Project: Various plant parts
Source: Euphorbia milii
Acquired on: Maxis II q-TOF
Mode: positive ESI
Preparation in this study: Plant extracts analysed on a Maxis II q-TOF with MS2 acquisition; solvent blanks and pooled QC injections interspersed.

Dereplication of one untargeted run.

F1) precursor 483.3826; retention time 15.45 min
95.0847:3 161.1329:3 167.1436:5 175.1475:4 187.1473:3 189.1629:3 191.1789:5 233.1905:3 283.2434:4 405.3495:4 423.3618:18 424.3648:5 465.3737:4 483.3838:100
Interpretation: Composition C32H51O3+; not identified further. Class: Prenol lipids.
Annotated peaks: 483.3838 C32H51O3+ (precursor); 465.3737 C32H49O2+; 423.3618 C30H47O+; 405.3495 C30H45+; 283.2434 C21H31+; 233.1905 C16H25O+; 191.1789 C14H23+; 189.1629 C14H21+; 187.1473 C14H19+; 175.1475 C13H19+; 167.1436 C11H19O+; 95.0847 C7H11+

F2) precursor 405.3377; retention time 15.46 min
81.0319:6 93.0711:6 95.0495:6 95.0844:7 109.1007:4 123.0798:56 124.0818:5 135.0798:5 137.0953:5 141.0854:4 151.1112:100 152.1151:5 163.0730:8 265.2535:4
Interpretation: Precursor ion composition C26H45O3+; no structure assigned.
Annotated peaks: 151.1112 C10H15O+; 137.0953 C9H13O+; 135.0798 C9H11O+; 123.0798 C8H11O+; 95.0844 C7H11+; 95.0495 C6H7O+; 93.0711 C7H9+; 81.0319 C5H5O+

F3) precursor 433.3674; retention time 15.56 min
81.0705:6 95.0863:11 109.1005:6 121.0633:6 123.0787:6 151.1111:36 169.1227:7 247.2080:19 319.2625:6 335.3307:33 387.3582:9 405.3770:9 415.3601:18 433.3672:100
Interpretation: Composition C28H49O3+; not identified further.
Annotated peaks: 433.3672 C28H49O3+ (precursor); 415.3601 C28H47O2+; 387.3582 C27H47O+; 335.3307 C23H43O+; 319.2625 C21H35O2+; 247.2080 C17H27O+; 169.1227 C10H17O2+; 151.1111 C10H15O+; 123.0787 C8H11O+; 121.0633 C8H9O+; 109.1005 C8H13+; 95.0863 C7H11+; 81.0705 C6H9+

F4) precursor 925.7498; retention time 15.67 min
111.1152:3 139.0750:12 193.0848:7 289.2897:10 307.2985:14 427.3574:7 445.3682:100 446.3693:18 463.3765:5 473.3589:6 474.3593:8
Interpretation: Composition C58H101O8+; not identified further.
Annotated peaks: 473.3589 C30H49O4+; 463.3765 C29H51O4+; 445.3682 C29H49O3+; 427.3574 C29H47O2+; 307.2985 C21H39O+; 289.2897 C21H37+; 193.0848 C11H13O3+; 139.0750 C8H11O2+

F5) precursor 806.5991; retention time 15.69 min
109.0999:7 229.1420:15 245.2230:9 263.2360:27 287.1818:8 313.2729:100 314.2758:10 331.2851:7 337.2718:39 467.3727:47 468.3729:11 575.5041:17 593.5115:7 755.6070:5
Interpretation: Unknown.

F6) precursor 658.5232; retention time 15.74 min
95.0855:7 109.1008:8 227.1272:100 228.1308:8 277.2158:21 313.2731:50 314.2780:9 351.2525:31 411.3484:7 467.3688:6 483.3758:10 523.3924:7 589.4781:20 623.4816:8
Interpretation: Unknown.

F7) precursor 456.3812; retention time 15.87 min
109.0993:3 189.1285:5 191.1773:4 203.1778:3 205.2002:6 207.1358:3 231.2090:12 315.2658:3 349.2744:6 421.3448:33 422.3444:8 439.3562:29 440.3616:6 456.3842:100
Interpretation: Composition C30H50NO2+; not identified further.
Annotated peaks: 456.3842 C30H50NO2+ (precursor); 439.3562 C30H47O2+; 422.3444 C29H44NO+; 421.3448 C30H45O+; 315.2658 C22H35O+; 231.2090 C17H27+; 207.1358 C13H19O2+; 203.1778 C15H23+; 191.1773 C14H23+; 189.1285 C13H17O+; 109.0993 C8H13+

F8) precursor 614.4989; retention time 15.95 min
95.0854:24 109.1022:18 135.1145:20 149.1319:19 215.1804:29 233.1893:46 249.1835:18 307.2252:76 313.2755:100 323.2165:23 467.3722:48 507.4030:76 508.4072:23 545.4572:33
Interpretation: Composition C35H68NO7+; not identified further.
Annotated peaks: 467.3722 C28H51O5+; 307.2252 C19H31O3+; 249.1835 C16H25O2+; 233.1893 C16H25O+; 215.1804 C16H23+; 109.1022 C8H13+; 95.0854 C7H11+

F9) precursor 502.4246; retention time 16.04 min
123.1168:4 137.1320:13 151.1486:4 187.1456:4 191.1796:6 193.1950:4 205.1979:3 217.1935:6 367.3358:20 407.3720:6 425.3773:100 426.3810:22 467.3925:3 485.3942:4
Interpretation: Ion C32H56NO3+, likely [M+NH4]+ of C32H52O3; structure open. Class: Prenol lipids.
Annotated peaks: 485.3942 C32H53O3+; 425.3773 C30H49O+; 367.3358 C27H43+; 217.1935 C16H25+; 193.1950 C14H25+; 191.1796 C14H23+; 187.1456 C14H19+; 137.1320 C10H17+

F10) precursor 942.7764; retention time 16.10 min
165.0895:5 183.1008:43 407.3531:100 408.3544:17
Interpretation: Ion C58H104NO8+, likely [2M+NH4]+ of C29H50O4; structure open. This ion alone may not settle the call.
Annotated peaks: 407.3531 C26H47O3+; 183.1008 C10H15O3+; 165.0895 C10H13O2+

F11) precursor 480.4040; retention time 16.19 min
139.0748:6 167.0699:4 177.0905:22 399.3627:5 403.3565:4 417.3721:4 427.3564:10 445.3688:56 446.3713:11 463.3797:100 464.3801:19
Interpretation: Composition C29H54NO4+; not identified further.
Annotated peaks: 463.3797 C29H51O4+; 445.3688 C29H49O3+; 427.3564 C29H47O2+; 417.3721 C28H49O2+; 399.3627 C28H47O+; 177.0905 C11H13O2+; 167.0699 C9H11O3+; 139.0748 C8H11O2+

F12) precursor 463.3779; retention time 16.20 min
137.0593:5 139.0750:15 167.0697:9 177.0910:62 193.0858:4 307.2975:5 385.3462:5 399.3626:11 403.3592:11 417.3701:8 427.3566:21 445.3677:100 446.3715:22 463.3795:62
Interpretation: Composition C29H51O4+; not identified further.
Annotated peaks: 463.3795 C29H51O4+ (precursor); 445.3677 C29H49O3+; 427.3566 C29H47O2+; 417.3701 C28H49O2+; 403.3592 C27H47O2+; 399.3626 C28H47O+; 385.3462 C27H45O+; 307.2975 C21H39O+; 193.0858 C11H13O3+; 177.0910 C11H13O2+; 167.0697 C9H11O3+; 139.0750 C8H11O2+; 137.0593 C8H9O2+

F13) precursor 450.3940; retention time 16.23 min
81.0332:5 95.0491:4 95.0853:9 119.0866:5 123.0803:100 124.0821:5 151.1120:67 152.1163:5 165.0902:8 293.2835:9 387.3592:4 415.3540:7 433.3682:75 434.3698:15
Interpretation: Ion formula probably C28H52NO3+.
Annotated peaks: 433.3682 C28H49O3+; 415.3540 C28H47O2+; 293.2835 C20H37O+; 165.0902 C10H13O2+; 151.1120 C10H15O+; 123.0803 C8H11O+; 119.0866 C9H11+; 95.0853 C7H11+; 95.0491 C6H7O+; 81.0332 C5H5O+

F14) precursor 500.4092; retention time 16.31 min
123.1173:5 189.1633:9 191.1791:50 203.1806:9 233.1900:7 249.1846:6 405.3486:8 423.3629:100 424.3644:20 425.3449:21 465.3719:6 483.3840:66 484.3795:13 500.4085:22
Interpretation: Ion C32H54NO3+, likely [M+NH4]+ of C32H50O3; structure open.
Annotated peaks: 500.4085 C32H54NO3+ (precursor); 484.3795 C31H50NO3+; 483.3840 C32H51O3+; 465.3719 C32H49O2+; 425.3449 C29H45O2+; 423.3629 C30H47O+; 405.3486 C30H45+; 249.1846 C16H25O2+; 233.1900 C16H25O+; 203.1806 C15H23+; 191.1791 C14H23+; 189.1633 C14H21+; 123.1173 C9H15+

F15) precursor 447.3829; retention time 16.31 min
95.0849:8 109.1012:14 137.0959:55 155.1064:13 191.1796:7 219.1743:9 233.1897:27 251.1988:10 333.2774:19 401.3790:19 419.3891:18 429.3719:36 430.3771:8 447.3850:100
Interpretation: Composition C29H51O3+; not identified further.
Annotated peaks: 447.3850 C29H51O3+ (precursor); 429.3719 C29H49O2+; 419.3891 C28H51O2+; 401.3790 C28H49O+; 333.2774 C22H37O2+; 251.1988 C16H27O2+; 233.1897 C16H25O+; 219.1743 C15H23O+; 191.1796 C14H23+; 155.1064 C9H15O2+; 137.0959 C9H13O+; 109.1012 C8H13+; 95.0849 C7H11+

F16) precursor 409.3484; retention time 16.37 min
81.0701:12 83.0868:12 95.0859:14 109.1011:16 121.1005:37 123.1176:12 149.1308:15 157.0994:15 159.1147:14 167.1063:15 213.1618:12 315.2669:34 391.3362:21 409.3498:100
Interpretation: Ion formula probably C29H45O+.
Annotated peaks: 409.3498 C29H45O+ (precursor); 391.3362 C29H43+; 315.2669 C22H35O+; 213.1618 C16H21+; 159.1147 C12H15+; 157.0994 C12H13+; 123.1176 C9H15+; 109.1011 C8H13+; 95.0859 C7H11+; 83.0868 C6H11+; 81.0701 C6H9+

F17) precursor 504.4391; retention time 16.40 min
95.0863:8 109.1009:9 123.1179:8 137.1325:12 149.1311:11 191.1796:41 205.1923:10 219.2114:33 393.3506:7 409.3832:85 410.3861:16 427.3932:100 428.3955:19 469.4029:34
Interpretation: Ion C32H58NO3+, likely [M+NH4]+ of C32H54O3; structure open.
Annotated peaks: 469.4029 C32H53O2+; 427.3932 C30H51O+; 409.3832 C30H49+; 393.3506 C29H45+; 219.2114 C16H27+; 205.1923 C15H25+; 191.1796 C14H23+; 137.1325 C10H17+; 123.1179 C9H15+; 109.1009 C8H13+; 95.0863 C7H11+

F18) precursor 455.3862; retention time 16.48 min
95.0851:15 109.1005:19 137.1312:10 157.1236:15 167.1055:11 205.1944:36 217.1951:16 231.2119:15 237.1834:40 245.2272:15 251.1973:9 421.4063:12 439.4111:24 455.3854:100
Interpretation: Composition C31H51O2+; not identified further.
Annotated peaks: 455.3854 C31H51O2+ (precursor); 251.1973 C16H27O2+; 245.2272 C18H29+; 237.1834 C15H25O2+; 231.2119 C17H27+; 217.1951 C16H25+; 205.1944 C15H25+; 167.1055 C10H15O2+; 157.1236 C9H17O2+; 137.1312 C10H17+; 109.1005 C8H13+; 95.0851 C7H11+

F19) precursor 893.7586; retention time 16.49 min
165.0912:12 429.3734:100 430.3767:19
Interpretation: Composition C58H101O6+; not identified further.
Annotated peaks: 429.3734 C29H49O2+; 165.0912 C10H13O2+

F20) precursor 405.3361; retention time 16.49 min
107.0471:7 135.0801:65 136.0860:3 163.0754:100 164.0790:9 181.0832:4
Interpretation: No confident match or formula.
